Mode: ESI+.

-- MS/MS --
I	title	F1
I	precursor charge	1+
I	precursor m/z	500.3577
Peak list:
m/z 86.0970 | height 49 | ion C5H12N+; m/z 95.0862 | height 55 | ion C7H11+;
m/z 109.1016 | height 71 | ion C8H13+; m/z 154.1228 | height 123 | ion C9H16NO+;
m/z 172.1329 | height 114 | ion C9H18NO2+; m/z 211.1331 | height 64 | ion C12H19O3+;
m/z 214.1443 | height 75 | ion C11H20NO3+; m/z 222.1852 | height 61 | ion C14H24NO+;
m/z 223.1333 | height 46 | ion C13H19O3+; m/z 240.1959 | height 1000 | ion C14H26NO2+;
m/z 275.2021 | height 44; m/z 293.2112 | height 553 | ion C18H29O3+;
m/z 311.2210 | height 78; m/z 312.2184 | height 138 | ion C17H30NO4+;
m/z 370.2570 | height 47; m/z 464.3382 | height 269 | ion C27H46NO5+ (2 H2O lost);
m/z 482.3494 | height 117 | ion C27H48NO6+ (H2O lost); m/z 500.3633 | height 431 | ion precursor
Annotation: Ion formula C27H50NO7+; adduct and structure open. Estimated probability 0.96. RT 4.2 min.

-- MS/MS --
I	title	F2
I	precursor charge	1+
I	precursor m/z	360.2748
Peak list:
m/z 99.0812 | height 152 | ion C6H11O+; m/z 109.1018 | height 226 | ion C8H13+;
m/z 125.0965 | height 126 | ion C8H13O+; m/z 139.1118 | height 161 | ion C9H15O+;
m/z 142.1229 | height 492 | ion C8H16NO+; m/z 155.1068 | height 651 | ion C9H15O2+;
m/z 160.1332 | height 417 | ion C8H18NO2+; m/z 173.1174 | height 661 | ion C9H17O3+;
m/z 184.1330 | height 210 | ion C10H18NO2+; m/z 187.1332 | height 788 | ion C10H19O3+;
m/z 193.1223 | height 190 | ion C12H17O2+; m/z 196.1329 | height 253 | ion C11H18NO2+;
m/z 225.1481 | height 429; m/z 228.1596 | height 323 | ion C12H22NO3+;
m/z 246.1699 | height 250 | ion C12H24NO4+; m/z 325.2231 | height 147;
m/z 342.2674 | height 172; m/z 360.2758 | height 1000 | ion precursor
Annotation: Ion C19H38NO5+, likely [M+H]+ of C19H37NO5; structure open. Estimated probability 0.86. RT 4.2 min.

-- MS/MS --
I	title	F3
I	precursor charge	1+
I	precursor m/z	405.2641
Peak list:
m/z 81.0707 | height 182 | ion C6H9+; m/z 93.0704 | height 133 | ion C7H9+;
m/z 95.0860 | height 168 | ion C7H11+; m/z 105.0702 | height 143 | ion C8H9+;
m/z 119.0862 | height 167 | ion C9H11+; m/z 121.1015 | height 150;
m/z 145.1012 | height 136 | ion C11H13+; m/z 154.1228 | height 524;
m/z 159.1165 | height 172 | ion C12H15+; m/z 170.1175 | height 144;
m/z 172.1335 | height 343; m/z 183.1170 | height 135 | ion C14H15+;
m/z 225.1637 | height 180 | ion C17H21+; m/z 333.2222 | height 228 | ion C24H29O+ (H8O4 lost);
m/z 342.2284 | height 136; m/z 351.2324 | height 609 | ion C24H31O2+ (3 H2O lost);
m/z 369.2429 | height 1000 | ion C24H33O3+ (2 H2O lost); m/z 387.2541 | height 729 | ion C24H35O4+ (H2O lost)
Annotation: Ion formula C24H37O5+; adduct and structure open. Likely class: Steroids and steroid derivatives. Estimated probability 0.93. RT 4.3 min.

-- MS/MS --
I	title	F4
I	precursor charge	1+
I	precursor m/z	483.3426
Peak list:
m/z 84.0454 | height 31 | ion C4H6NO+; m/z 116.0710 | height 189 | ion C5H10NO2+;
m/z 155.0453 | height 119 | ion C6H7N2O3+; m/z 173.0559 | height 48 | ion C6H9N2O4+;
m/z 223.1077 | height 144 | ion C11H15N2O3+; m/z 241.1183 | height 768 | ion C11H17N2O4+;
m/z 269.1129 | height 213 | ion C12H17N2O5+; m/z 293.2221 | height 71 | ion C17H29N2O2+;
m/z 340.1870 | height 115; m/z 368.1808 | height 55;
m/z 447.3227 | height 122 | ion C26H43N2O4+ (2 H2O lost); m/z 465.3326 | height 288 | ion C26H45N2O5+ (H2O lost);
m/z 483.3448 | height 1000 | ion precursor
Annotation: Ion formula C26H47N2O6+; adduct and structure open. Estimated probability 0.94. RT 4.2 min.
Candidates for C26H46N2O6 [M+H]+, with the chance of each: 0.11 COC(C(=O)NC1CCCCN(CCC2CCCCC2)C1=O)C(O)C(O)C(O)C=CC(C)(C)C (in silico) | 0.89 something else

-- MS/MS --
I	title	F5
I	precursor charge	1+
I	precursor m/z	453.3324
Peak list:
m/z 81.0707 | height 21 | ion C6H9+; m/z 417.3134 | height 116 | ion C25H41N2O3+ (2 H2O lost);
m/z 435.3229 | height 513 | ion C25H43N2O4+ (H2O lost); m/z 453.3334 | height 1000 | ion precursor
Annotation: Best ion formula, uncertain: C25H45N2O5+. Estimated probability 0.74. RT 4.4 min.

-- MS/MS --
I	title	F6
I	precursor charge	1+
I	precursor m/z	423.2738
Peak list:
m/z 81.0706 | height 92 | ion C6H9+; m/z 95.0861 | height 86 | ion C7H11+;
m/z 145.1012 | height 90 | ion C11H13+; m/z 147.1170 | height 104 | ion C11H15+;
m/z 157.1016 | height 122 | ion C12H13+; m/z 159.1171 | height 148 | ion C12H15+;
m/z 185.1328 | height 190 | ion C14H17+; m/z 209.1328 | height 84;
m/z 323.2371 | height 85 | ion C23H31O+; m/z 333.2214 | height 169 | ion C24H29O+ (H10O5 lost);
m/z 339.2316 | height 85 | ion C23H31O2+ (CH8O4 lost); m/z 341.2481 | height 280 | ion C23H33O2+ (CH6O4 lost);
m/z 351.2324 | height 702 | ion C24H31O2+ (H8O4 lost); m/z 357.2436 | height 181;
m/z 369.2430 | height 901 | ion C24H33O3+ (3 H2O lost); m/z 387.2536 | height 1000 | ion C24H35O4+ (2 H2O lost);
m/z 405.2666 | height 262; m/z 423.2794 | height 146 | ion precursor
Annotation: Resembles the [M+H]+ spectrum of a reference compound (CC(CCC(=O)O)C1CCC2C3C(=O)C(O)C4CC(O)CCC4(C)C3CCC12C, m/z 407.2792); the precursor differs by +O. Ion C24H39O6+, neutral C24H38O6. Reads as an extra oxygen (hydroxylated or oxidized form). The scaffold is a hypothesis. RT 4.5 min.

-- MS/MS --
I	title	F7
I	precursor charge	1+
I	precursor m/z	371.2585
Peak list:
m/z 81.0706 | height 161 | ion C6H9+; m/z 95.0861 | height 218 | ion C7H11+;
m/z 105.0703 | height 142 | ion C8H9+; m/z 109.1017 | height 131 | ion C8H13+;
m/z 123.0809 | height 127 | ion C8H11O+; m/z 131.0858 | height 122 | ion C10H11+;
m/z 133.1015 | height 123; m/z 145.1013 | height 169 | ion C11H13+;
m/z 147.1167 | height 156 | ion C11H15+; m/z 157.1010 | height 170 | ion C12H13+;
m/z 159.1172 | height 231 | ion C12H15+; m/z 197.1326 | height 125 | ion C15H17+;
m/z 211.1484 | height 198 | ion C16H19+; m/z 221.1534 | height 123 | ion C14H21O2+;
m/z 227.1796 | height 262 | ion C17H23+; m/z 335.2359 | height 266;
m/z 353.2479 | height 1000 | ion C24H33O2+ (H2O lost); m/z 371.2572 | height 934 | ion precursor
Annotation: Ion formula C24H35O3+; adduct and structure open. Likely class: Steroids and steroid derivatives. Estimated probability 1.00. RT 4.6 min.

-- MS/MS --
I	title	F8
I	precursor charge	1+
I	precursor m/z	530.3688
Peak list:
m/z 125.0963 | height 43 | ion C8H13O+; m/z 138.1279 | height 190 | ion C9H16N+;
m/z 139.1122 | height 36 | ion C9H15O+; m/z 184.1337 | height 55 | ion C10H18NO2+;
m/z 192.1379 | height 40 | ion C12H18NO+; m/z 202.1441 | height 71 | ion C10H20NO3+;
m/z 208.1334 | height 146 | ion C12H18NO2+; m/z 210.1490 | height 49 | ion C12H20NO2+;
m/z 226.1440 | height 198 | ion C12H20NO3+; m/z 244.1545 | height 302 | ion C12H22NO4+;
m/z 296.2204 | height 34; m/z 306.2428 | height 107 | ion C19H32NO2+;
m/z 324.2527 | height 47; m/z 342.2643 | height 198 | ion C19H36NO4+;
m/z 416.2639 | height 40 | ion C21H38NO7+; m/z 494.3484 | height 43 | ion C28H48NO6+ (2 H2O lost);
m/z 512.3594 | height 212 | ion C28H50NO7+ (H2O lost); m/z 530.3700 | height 1000 | ion precursor
Annotation: Best ion formula, uncertain: C28H52NO8+. Estimated probability 0.87. RT 4.4 min.

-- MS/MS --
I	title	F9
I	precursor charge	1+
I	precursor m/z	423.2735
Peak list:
m/z 81.0705 | height 170 | ion C6H9+; m/z 93.0703 | height 158 | ion C7H9+;
m/z 95.0860 | height 197 | ion C7H11+; m/z 119.0858 | height 162 | ion C9H11+;
m/z 131.0858 | height 159 | ion C10H11+; m/z 145.1013 | height 215 | ion C11H13+;
m/z 147.1167 | height 153 | ion C11H15+; m/z 191.1429 | height 224;
m/z 211.1482 | height 156 | ion C16H19+; m/z 225.1637 | height 312 | ion C17H21+;
m/z 241.1951 | height 294; m/z 323.2374 | height 164 | ion C23H31O+;
m/z 333.2225 | height 219 | ion C24H29O+ (H10O5 lost); m/z 351.2321 | height 645 | ion C24H31O2+ (H8O4 lost);
m/z 369.2427 | height 1000 | ion C24H33O3+ (3 H2O lost); m/z 387.2541 | height 763 | ion C24H35O4+ (2 H2O lost);
m/z 405.2658 | height 468 | ion C24H37O5+ (H2O lost); m/z 405.3137 | height 194
Annotation: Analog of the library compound (CC(CCC(=O)O)C1CCC2C3C(=O)C(O)C4CC(O)CCC4(C)C3CCC12C); mass difference +15.9949, +O. Likely C24H38O6, observed as [M+H]+. The link is tentative. RT 4.3 min.

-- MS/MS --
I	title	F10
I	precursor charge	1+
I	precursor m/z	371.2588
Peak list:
m/z 81.0706 | height 123 | ion C6H9+; m/z 93.0705 | height 141 | ion C7H9+;
m/z 95.0861 | height 226 | ion C7H11+; m/z 107.0860 | height 142 | ion C8H11+;
m/z 119.0856 | height 120 | ion C9H11+; m/z 145.1015 | height 173 | ion C11H13+;
m/z 147.1174 | height 112 | ion C11H15+; m/z 157.1017 | height 169 | ion C12H13+;
m/z 159.1169 | height 183 | ion C12H15+; m/z 211.1484 | height 217 | ion C16H19+;
m/z 225.1648 | height 116 | ion C17H21+; m/z 252.1880 | height 133 | ion C19H24+•;
m/z 253.1950 | height 152 | ion C19H25+; m/z 270.1973 | height 125;
m/z 271.1696 | height 125 | ion C18H23O2+; m/z 335.2389 | height 288;
m/z 353.2480 | height 911 | ion C24H33O2+ (H2O lost); m/z 371.2575 | height 1000 | ion precursor
Annotation: Ion formula C24H35O3+; adduct and structure open. Likely class: Steroids and steroid derivatives. Estimated probability 1.00. RT 4.5 min.

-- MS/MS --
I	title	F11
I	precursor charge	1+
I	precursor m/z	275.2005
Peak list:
m/z 81.0707 | height 99 | ion C6H9+; m/z 91.0551 | height 85 | ion C7H7+;
m/z 95.0862 | height 225 | ion C7H11+; m/z 105.0707 | height 128 | ion C8H9+;
m/z 107.0862 | height 121 | ion C8H11+; m/z 109.1019 | height 83 | ion C8H13+;
m/z 119.0862 | height 160 | ion C9H11+; m/z 121.1019 | height 86;
m/z 131.0864 | height 112 | ion C10H11+; m/z 133.1015 | height 170;
m/z 145.1017 | height 75 | ion C11H13+; m/z 147.1175 | height 118 | ion C11H15+;
m/z 159.1172 | height 142 | ion C12H15+; m/z 161.0974 | height 72 | ion C11H13O+;
m/z 163.1128 | height 100 | ion C11H15O+; m/z 229.1957 | height 102 | ion C17H25+ (CH2O2 lost);
m/z 257.1898 | height 170 | ion C18H25O+ (H2O lost); m/z 275.2006 | height 1000 | ion precursor
Annotation: Ion formula C18H27O2+; adduct and structure open. Estimated probability 1.00. RT 4.2 min.

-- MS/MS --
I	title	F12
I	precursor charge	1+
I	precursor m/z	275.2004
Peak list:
m/z 79.0550 | height 98 | ion C6H7+; m/z 81.0706 | height 91 | ion C6H9+;
m/z 91.0548 | height 132 | ion C7H7+; m/z 95.0862 | height 180 | ion C7H11+;
m/z 105.0703 | height 137 | ion C8H9+; m/z 107.0861 | height 86 | ion C8H11+;
m/z 119.0861 | height 92 | ion C9H11+; m/z 121.1013 | height 98;
m/z 133.1013 | height 166; m/z 147.1168 | height 132 | ion C11H15+;
m/z 159.1171 | height 193 | ion C12H15+; m/z 161.0963 | height 170 | ion C11H13O+;
m/z 173.1332 | height 110 | ion C13H17+; m/z 175.1117 | height 124 | ion C12H15O+;
m/z 177.1276 | height 174 | ion C12H17O+ (C6H10O lost); m/z 229.1949 | height 97 | ion C17H25+ (CH2O2 lost);
m/z 257.1903 | height 237 | ion C18H25O+ (H2O lost); m/z 275.2004 | height 1000 | ion precursor
Annotation: Ion formula C18H27O2+; adduct and structure open. Estimated probability 1.00. RT 4.3 min.

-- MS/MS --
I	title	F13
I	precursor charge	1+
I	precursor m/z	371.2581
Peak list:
m/z 81.0705 | height 198 | ion C6H9+; m/z 93.0705 | height 145 | ion C7H9+;
m/z 95.0862 | height 172 | ion C7H11+; m/z 107.0861 | height 126 | ion C8H11+;
m/z 119.0860 | height 115 | ion C9H11+; m/z 131.0858 | height 120 | ion C10H11+;
m/z 135.1172 | height 117; m/z 157.1011 | height 173 | ion C12H13+;
m/z 159.1164 | height 177 | ion C12H15+; m/z 166.0864 | height 146;
m/z 175.1121 | height 104; m/z 183.1176 | height 105 | ion C14H15+;
m/z 211.1500 | height 168; m/z 225.1641 | height 109 | ion C17H21+;
m/z 335.2030 | height 148; m/z 335.2375 | height 214 | ion C24H31O+ (2 H2O lost);
m/z 353.2480 | height 1000 | ion C24H33O2+ (H2O lost); m/z 371.2586 | height 944 | ion precursor
Annotation: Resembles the [M+H-H2O]+ spectrum of ChenoDeoxyCholic acid (CC(CCC(=O)O)C1CCC2C3C(O)CC4CC(O)CCC4(C)C3CCC12C, m/z 375.2894); the precursor differs by -H4. Ion formula C24H35O3+. The scaffold is a hypothesis. RT 4.1 min.

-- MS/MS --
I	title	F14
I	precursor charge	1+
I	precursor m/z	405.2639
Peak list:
m/z 81.0705 | height 142 | ion C6H9+; m/z 95.0862 | height 180 | ion C7H11+;
m/z 145.1015 | height 115 | ion C11H13+; m/z 157.1012 | height 108 | ion C12H13+;
m/z 159.1169 | height 103 | ion C12H15+; m/z 209.1331 | height 99 | ion C16H17+;
m/z 223.1481 | height 103; m/z 243.1382 | height 115 | ion C16H19O2+;
m/z 305.2271 | height 129 | ion C23H29+; m/z 309.1859 | height 121 | ion C21H25O2+ (C3H12O3 lost);
m/z 323.2368 | height 167 | ion C23H31O+ (CH6O4 lost); m/z 333.2212 | height 305 | ion C24H29O+ (H8O4 lost);
m/z 341.2474 | height 128 | ion C23H33O2+ (CH2O2 + H2O lost); m/z 342.2281 | height 100;
m/z 351.2323 | height 1000 | ion C24H31O2+ (3 H2O lost); m/z 369.2431 | height 768 | ion C24H33O3+ (2 H2O lost);
m/z 387.2538 | height 504 | ion C24H35O4+ (H2O lost); m/z 405.2676 | height 229 | ion precursor
Annotation: Ion formula C24H37O5+; adduct and structure open. Likely class: Steroids and steroid derivatives. Estimated probability 1.00. RT 4.4 min.

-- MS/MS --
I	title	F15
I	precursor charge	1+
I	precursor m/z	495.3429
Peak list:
m/z 116.0710 | height 88 | ion C5H10NO2+; m/z 169.1341 | height 23 | ion C9H17N2O+;
m/z 184.1331 | height 41 | ion C10H18NO2+; m/z 197.1292 | height 24 | ion C10H17N2O2+;
m/z 213.1235 | height 548 | ion C10H17N2O3+; m/z 237.1611 | height 24 | ion C13H21N2O2+;
m/z 293.2218 | height 41; m/z 312.1938 | height 24;
m/z 365.2448 | height 56 | ion C20H33N2O4+; m/z 459.3240 | height 90 | ion C27H43N2O4+ (2 H2O lost);
m/z 477.3344 | height 431 | ion C27H45N2O5+ (H2O lost); m/z 495.3456 | height 1000 | ion precursor
Annotation: Precursor ion composition C27H47N2O6+; no structure assigned. RT 4.2 min.

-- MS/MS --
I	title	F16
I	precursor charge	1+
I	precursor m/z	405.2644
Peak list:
m/z 81.0704 | height 210; m/z 93.0705 | height 242 | ion C7H9+;
m/z 95.0862 | height 269 | ion C7H11+; m/z 105.0703 | height 153 | ion C8H9+;
m/z 107.0860 | height 243 | ion C8H11+; m/z 109.1017 | height 148 | ion C8H13+;
m/z 119.0861 | height 188 | ion C9H11+; m/z 121.1015 | height 173;
m/z 133.1013 | height 156; m/z 145.1011 | height 144 | ion C11H13+;
m/z 159.1166 | height 269 | ion C12H15+; m/z 199.1485 | height 163 | ion C15H19+;
m/z 333.2199 | height 217; m/z 341.2478 | height 154 | ion C23H33O2+ (CH2O2 + H2O lost);
m/z 351.2322 | height 781 | ion C24H31O2+ (3 H2O lost); m/z 369.2430 | height 1000 | ion C24H33O3+ (2 H2O lost);
m/z 387.2543 | height 751 | ion C24H35O4+ (H2O lost); m/z 405.2680 | height 503 | ion precursor
Annotation: Formula C24H36O5, ion [M+H]+. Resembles 3a-7,12-diketo-cholanic-acid (CC(CCC(=O)O)C1CCC2C3C(=O)CC4CC(O)CCC4(C)C3CC(=O)C12C) but not peak for peak; possibly an isomer. RT 4.2 min.

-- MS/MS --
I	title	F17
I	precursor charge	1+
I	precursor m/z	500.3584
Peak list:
m/z 95.0861 | height 83 | ion C7H11+; m/z 109.1017 | height 71 | ion C8H13+;
m/z 151.1119 | height 108 | ion C10H15O+; m/z 154.1227 | height 111 | ion C9H16NO+;
m/z 172.1333 | height 260 | ion C9H18NO2+; m/z 182.1543 | height 122 | ion C11H20NO+;
m/z 193.1223 | height 64 | ion C12H17O2+; m/z 196.1329 | height 77 | ion C11H18NO2+;
m/z 211.1328 | height 221 | ion C12H19O3+; m/z 214.1438 | height 370 | ion C11H20NO3+;
m/z 293.2108 | height 308; m/z 294.2440 | height 105 | ion C18H32NO2+;
m/z 312.2177 | height 986 | ion C17H30NO4+; m/z 312.2534 | height 119 | ion C18H34NO3+;
m/z 370.2586 | height 94 | ion C20H36NO5+; m/z 464.3379 | height 361 | ion C27H46NO5+ (2 H2O lost);
m/z 482.3503 | height 155 | ion C27H48NO6+ (H2O lost); m/z 500.3595 | height 1000 | ion precursor
Annotation: Best ion formula, uncertain: C27H50NO7+. Estimated probability 0.89. RT 4.3 min.

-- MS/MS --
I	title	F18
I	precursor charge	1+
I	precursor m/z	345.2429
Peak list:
m/z 81.0707 | height 124 | ion C6H9+; m/z 95.0861 | height 193 | ion C7H11+;
m/z 109.1018 | height 141 | ion C8H13+; m/z 119.0858 | height 126 | ion C9H11+;
m/z 121.1014 | height 159; m/z 133.1014 | height 171;
m/z 145.1011 | height 140 | ion C11H13+; m/z 147.1170 | height 234 | ion C11H15+;
m/z 159.1171 | height 348 | ion C12H15+; m/z 161.1327 | height 210 | ion C12H17+;
m/z 173.1324 | height 182 | ion C13H17+; m/z 253.1952 | height 685;
m/z 271.2054 | height 191; m/z 281.2267 | height 255;
m/z 299.2364 | height 198; m/z 309.2231 | height 201 | ion C22H29O+ (2 H2O lost);
m/z 327.2324 | height 1000 | ion C22H31O2+ (H2O lost); m/z 345.2444 | height 244 | ion precursor
Annotation: Level 3: related to the [M+H-2H2O]+ ion of Muricholic acid, CC(CCC(=O)O)C1CCC2C3C(O)C(O)C4CC(O)CCC4(C)C3CCC12C, with -C2H4 (-28.0313 Da). Ion formula C22H33O3+. The scaffold is a hypothesis. RT 4.5 min.

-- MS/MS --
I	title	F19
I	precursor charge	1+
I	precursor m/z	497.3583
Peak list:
m/z 187.1446 | height 45 | ion C9H19N2O2+; m/z 191.1559 | height 12;
m/z 237.1599 | height 24 | ion C13H21N2O2+; m/z 293.2181 | height 17;
m/z 307.2383 | height 29 | ion C18H31N2O2+; m/z 349.2869 | height 13 | ion C21H37N2O2+;
m/z 361.2493 | height 16; m/z 365.2431 | height 23;
m/z 379.2611 | height 28 | ion C21H35N2O4+; m/z 443.3265 | height 16 | ion C27H43N2O3+ (3 H2O lost);
m/z 461.3391 | height 124 | ion C27H45N2O4+ (2 H2O lost); m/z 479.3492 | height 305 | ion C27H47N2O5+ (H2O lost);
m/z 497.3600 | height 1000 | ion precursor
Annotation: Best ion formula, uncertain: C27H49N2O6+. Estimated probability 0.77. RT 4.5 min.

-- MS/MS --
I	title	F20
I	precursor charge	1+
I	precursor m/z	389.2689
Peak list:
m/z 81.0706 | height 121 | ion C6H9+; m/z 95.0861 | height 297 | ion C7H11+;
m/z 105.0702 | height 118 | ion C8H9+; m/z 107.0860 | height 127 | ion C8H11+;
m/z 131.0856 | height 116 | ion C10H11+; m/z 133.1014 | height 157;
m/z 145.1013 | height 168 | ion C11H13+; m/z 147.1171 | height 125 | ion C11H15+;
m/z 157.1012 | height 166 | ion C12H13+; m/z 159.1171 | height 188 | ion C12H15+;
m/z 171.1166 | height 119 | ion C13H15+; m/z 211.1487 | height 211 | ion C16H19+;
m/z 225.1638 | height 117 | ion C17H21+; m/z 227.1796 | height 603 | ion C17H23+;
m/z 335.2372 | height 281 | ion C24H31O+ (3 H2O lost); m/z 353.2480 | height 1000 | ion C24H33O2+ (2 H2O lost);
m/z 371.2588 | height 993 | ion C24H35O3+ (H2O lost); m/z 389.2707 | height 262 | ion precursor
Annotation: Ion formula C24H37O4+; adduct and structure open. Likely class: Steroids and steroid derivatives. Estimated probability 1.00. RT 4.6 min.

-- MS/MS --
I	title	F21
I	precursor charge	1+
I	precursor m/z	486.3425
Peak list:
m/z 95.0861 | height 83 | ion C7H11+; m/z 97.1019 | height 109 | ion C7H13+;
m/z 99.0812 | height 74 | ion C6H11O+; m/z 116.0711 | height 76 | ion C5H10NO2+;
m/z 139.1120 | height 94 | ion C9H15O+; m/z 140.1070 | height 72 | ion C8H14NO+;
m/z 158.1177 | height 203 | ion C8H16NO2+; m/z 184.1337 | height 80 | ion C10H18NO2+;
m/z 200.1283 | height 282 | ion C10H18NO3+; m/z 211.1331 | height 246 | ion C12H19O3+;
m/z 293.2103 | height 208; m/z 294.2441 | height 118 | ion C18H32NO2+;
m/z 298.2017 | height 458 | ion C16H28NO4+; m/z 312.2538 | height 123 | ion C18H34NO3+;
m/z 356.2431 | height 78 | ion C19H34NO5+; m/z 450.3201 | height 240;
m/z 468.3315 | height 131 | ion C26H46NO6+ (H2O lost); m/z 486.3443 | height 1000 | ion precursor
Annotation: Best ion formula, uncertain: C26H48NO7+. Estimated probability 0.51. RT 4.2 min.

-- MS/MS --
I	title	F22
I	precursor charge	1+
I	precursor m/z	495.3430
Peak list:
m/z 81.0708 | height 13 | ion C6H9+; m/z 95.0861 | height 22 | ion C7H11+;
m/z 107.0860 | height 14 | ion C8H11+; m/z 122.0969 | height 42 | ion C8H12N+;
m/z 176.1076 | height 14 | ion C11H14NO+; m/z 194.1180 | height 21 | ion C11H16NO2+;
m/z 263.2112 | height 49; m/z 264.1964 | height 112 | ion C16H26NO2+;
m/z 281.2230 | height 59 | ion C16H29N2O2+; m/z 323.2351 | height 21;
m/z 336.2173 | height 99 | ion C19H30NO4+; m/z 339.2275 | height 15;
m/z 365.2452 | height 17 | ion C20H33N2O4+; m/z 379.2605 | height 15 | ion C21H35N2O4+;
m/z 395.2545 | height 23 | ion C21H35N2O5+; m/z 459.3218 | height 30 | ion C27H43N2O4+ (2 H2O lost);
m/z 477.3336 | height 229 | ion C27H45N2O5+ (H2O lost); m/z 495.3440 | height 1000 | ion precursor
Annotation: Formula only (level 4): C27H46N2O6, [M+H]+. RT 4.5 min.

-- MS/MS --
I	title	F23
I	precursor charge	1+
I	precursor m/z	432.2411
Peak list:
m/z 81.0706 | height 62 | ion C6H9+; m/z 95.0861 | height 62 | ion C7H11+;
m/z 97.1017 | height 60 | ion C7H13+; m/z 100.0221 | height 98 | ion C4H6NS+;
m/z 125.0964 | height 70 | ion C8H13O+; m/z 146.0272 | height 421 | ion C5H8NO2S+;
m/z 182.1003 | height 90 | ion C10H16NS+; m/z 201.0944 | height 74 | ion C10H17O2S+;
m/z 223.1329 | height 84 | ion C13H19O3+; m/z 228.1054 | height 677 | ion C11H18NO2S+;
m/z 244.1360 | height 138; m/z 260.1315 | height 108 | ion C12H22NO3S+;
m/z 275.2008 | height 87 | ion C18H27O2+; m/z 293.2112 | height 1000 | ion C18H29O3+;
m/z 314.1419 | height 72 | ion C15H24NO4S+; m/z 396.2206 | height 154 | ion C21H34NO4S+ (2 H2O lost);
m/z 414.2310 | height 428 | ion C21H36NO5S+ (H2O lost); m/z 432.2421 | height 108 | ion precursor
Annotation: Ion C21H38NO6S+, likely [M+H]+ of C21H37NO6S; structure open. Estimated probability 0.91. RT 4.6 min.
Candidates for C21H37NO6S [M+H]+, with the chance of each: 0.13 CCCCCC(O)C(C=CC(=O)CCCCCCCC(=O)O)SCC(N)C(=O)O (in silico) | 0.07 CCCCCC1OC1C(CC(=O)CCCCCCCC(=O)O)SCC(N)C(=O)O (in silico) | 0.80 something else

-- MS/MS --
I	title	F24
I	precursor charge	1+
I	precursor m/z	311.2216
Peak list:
m/z 79.0549 | height 264 | ion C6H7+; m/z 81.0706 | height 403 | ion C6H9+;
m/z 83.0862 | height 282 | ion C6H11+; m/z 93.0705 | height 354 | ion C7H9+;
m/z 95.0861 | height 470 | ion C7H11+; m/z 99.0808 | height 294 | ion C6H11O+;
m/z 107.0860 | height 336 | ion C8H11+; m/z 109.1015 | height 291 | ion C8H13+;
m/z 121.1013 | height 279; m/z 133.1013 | height 360;
m/z 151.1117 | height 275 | ion C10H15O+; m/z 156.0771 | height 310;
m/z 163.1119 | height 276 | ion C11H15O+; m/z 177.1275 | height 291 | ion C12H17O+;
m/z 179.1066 | height 289 | ion C11H15O2+; m/z 257.1906 | height 309 | ion C18H25O+ (3 H2O lost);
m/z 275.2007 | height 1000 | ion C18H27O2+ (2 H2O lost); m/z 293.2112 | height 924 | ion C18H29O3+ (H2O lost)
Annotation: Ion formula C18H31O4+; adduct and structure open. Estimated probability 1.00. RT 4.3 min.

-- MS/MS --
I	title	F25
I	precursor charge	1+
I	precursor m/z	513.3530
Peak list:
m/z 213.1238 | height 39 | ion C10H17N2O3+; m/z 237.1598 | height 32 | ion C13H21N2O2+;
m/z 293.2237 | height 36 | ion C17H29N2O2+; m/z 305.2230 | height 88 | ion C18H29N2O2+;
m/z 307.2387 | height 33 | ion C18H31N2O2+; m/z 323.2329 | height 500 | ion C18H31N2O3+;
m/z 365.2439 | height 23 | ion C20H33N2O4+; m/z 395.2573 | height 38;
m/z 459.3225 | height 72 | ion C27H43N2O4+ (3 H2O lost); m/z 477.3341 | height 197 | ion C27H45N2O5+ (2 H2O lost);
m/z 495.3433 | height 519 | ion C27H47N2O6+ (H2O lost); m/z 513.3543 | height 1000 | ion precursor
Annotation: Formula only (level 4): C27H48N2O7, [M+H]+. RT 4.1 min.

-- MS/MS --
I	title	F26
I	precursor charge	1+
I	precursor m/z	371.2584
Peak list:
m/z 81.0706 | height 92 | ion C6H9+; m/z 93.0705 | height 103 | ion C7H9+;
m/z 95.0860 | height 149 | ion C7H11+; m/z 105.0704 | height 82 | ion C8H9+;
m/z 119.0858 | height 79 | ion C9H11+; m/z 121.1015 | height 75;
m/z 133.1014 | height 99; m/z 145.1015 | height 108 | ion C11H13+;
m/z 157.1012 | height 122 | ion C12H13+; m/z 159.1172 | height 124 | ion C12H15+;
m/z 183.1166 | height 86 | ion C14H15+; m/z 197.1326 | height 95 | ion C15H17+;
m/z 211.1484 | height 121 | ion C16H19+; m/z 225.1637 | height 80 | ion C17H21+;
m/z 317.2270 | height 92 | ion C24H29+ (3 H2O lost); m/z 335.2370 | height 230 | ion C24H31O+ (2 H2O lost);
m/z 353.2475 | height 1000 | ion C24H33O2+ (H2O lost); m/z 371.2583 | height 727 | ion precursor
Annotation: Ion formula C24H35O3+; adduct and structure open. Likely class: Steroids and steroid derivatives. Estimated probability 1.00. RT 4.4 min.

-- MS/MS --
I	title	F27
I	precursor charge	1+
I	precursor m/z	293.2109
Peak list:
m/z 81.0706 | height 245 | ion C6H9+; m/z 93.0705 | height 168 | ion C7H9+;
m/z 95.0498 | height 234 | ion C6H7O+; m/z 95.0861 | height 276 | ion C7H11+;
m/z 105.0703 | height 154 | ion C8H9+; m/z 107.0860 | height 166 | ion C8H11+;
m/z 109.1016 | height 161 | ion C8H13+; m/z 119.0857 | height 147 | ion C9H11+;
m/z 133.1011 | height 137; m/z 137.0961 | height 250 | ion C9H13O+;
m/z 145.1016 | height 135 | ion C11H13+; m/z 149.0961 | height 166 | ion C10H13O+;
m/z 151.1119 | height 353 | ion C10H15O+; m/z 159.1171 | height 136 | ion C12H15+;
m/z 163.1119 | height 167 | ion C11H15O+; m/z 177.1274 | height 189 | ion C12H17O+;
m/z 275.2006 | height 531 | ion C18H27O2+ (H2O lost); m/z 293.2101 | height 1000 | ion precursor
Annotation: Ion formula C18H29O3+; adduct and structure open. Likely class: Fatty Acyls. Estimated probability 1.00. RT 4.3 min.

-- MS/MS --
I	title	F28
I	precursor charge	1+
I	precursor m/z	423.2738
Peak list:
m/z 81.0705 | height 109; m/z 95.0861 | height 121 | ion C7H11+;
m/z 157.1013 | height 117 | ion C12H13+; m/z 169.1012 | height 96 | ion C13H13+;
m/z 209.1332 | height 114 | ion C16H17+; m/z 211.1483 | height 217 | ion C16H19+;
m/z 225.1635 | height 135; m/z 229.1587 | height 126 | ion C16H21O+;
m/z 305.2268 | height 106 | ion C23H29+; m/z 309.1848 | height 123 | ion C21H25O2+;
m/z 323.2368 | height 144 | ion C23H31O+; m/z 333.2218 | height 227 | ion C24H29O+ (H10O5 lost);
m/z 341.2470 | height 98; m/z 351.2322 | height 996 | ion C24H31O2+ (H8O4 lost);
m/z 369.2427 | height 1000 | ion C24H33O3+ (3 H2O lost); m/z 387.2540 | height 356 | ion C24H35O4+ (2 H2O lost);
m/z 405.2664 | height 282; m/z 423.2738 | height 93 | ion precursor
Annotation: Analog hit: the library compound | CCC(CO)OC(=O)CCC(C)C1CCC2C3C(=O)CC4CC(O)CCC4(C)C3CC(=O)C12C | [M+H]+ | delta -54.0470 | -C4H6. Ion C24H39O6+, neutral C24H38O6. The formula is firmer than the structure. RT 4.4 min.

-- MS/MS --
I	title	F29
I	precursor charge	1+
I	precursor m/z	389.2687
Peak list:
m/z 81.0706 | height 123 | ion C6H9+; m/z 95.0861 | height 216 | ion C7H11+;
m/z 107.0861 | height 109 | ion C8H11+; m/z 121.1012 | height 103;
m/z 123.0805 | height 113 | ion C8H11O+; m/z 145.1013 | height 136 | ion C11H13+;
m/z 147.1169 | height 109 | ion C11H15+; m/z 157.1015 | height 116 | ion C12H13+;
m/z 159.1171 | height 156 | ion C12H15+; m/z 197.1326 | height 111 | ion C15H17+;
m/z 211.1484 | height 368 | ion C16H19+; m/z 229.1588 | height 103 | ion C16H21O+;
m/z 252.1874 | height 173 | ion C19H24+•; m/z 253.1954 | height 130 | ion C19H25+;
m/z 271.1696 | height 112 | ion C18H23O2+; m/z 335.2376 | height 298 | ion C24H31O+ (3 H2O lost);
m/z 353.2478 | height 1000 | ion C24H33O2+ (2 H2O lost); m/z 371.2589 | height 771 | ion C24H35O3+ (H2O lost)
Annotation: Ion formula C24H37O4+; adduct and structure open. Likely class: Steroids and steroid derivatives. Estimated probability 1.00. RT 4.1 min.

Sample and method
Organism: Mus musculus
MS platform: Q Exactive
Study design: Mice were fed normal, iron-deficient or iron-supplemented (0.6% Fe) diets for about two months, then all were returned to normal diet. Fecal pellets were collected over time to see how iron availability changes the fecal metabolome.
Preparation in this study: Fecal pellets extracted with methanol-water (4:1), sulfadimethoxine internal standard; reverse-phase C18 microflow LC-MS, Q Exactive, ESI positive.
Health: healthy
Material: feces
Extract: methanol-water (4:1)
Diet phase: returned to normal diet
Treatment: iron-supplemented diet (0.6% Fe)
Method: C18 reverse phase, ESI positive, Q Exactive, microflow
Time: day 75
Title: 09182020 Mouse diet study microflow
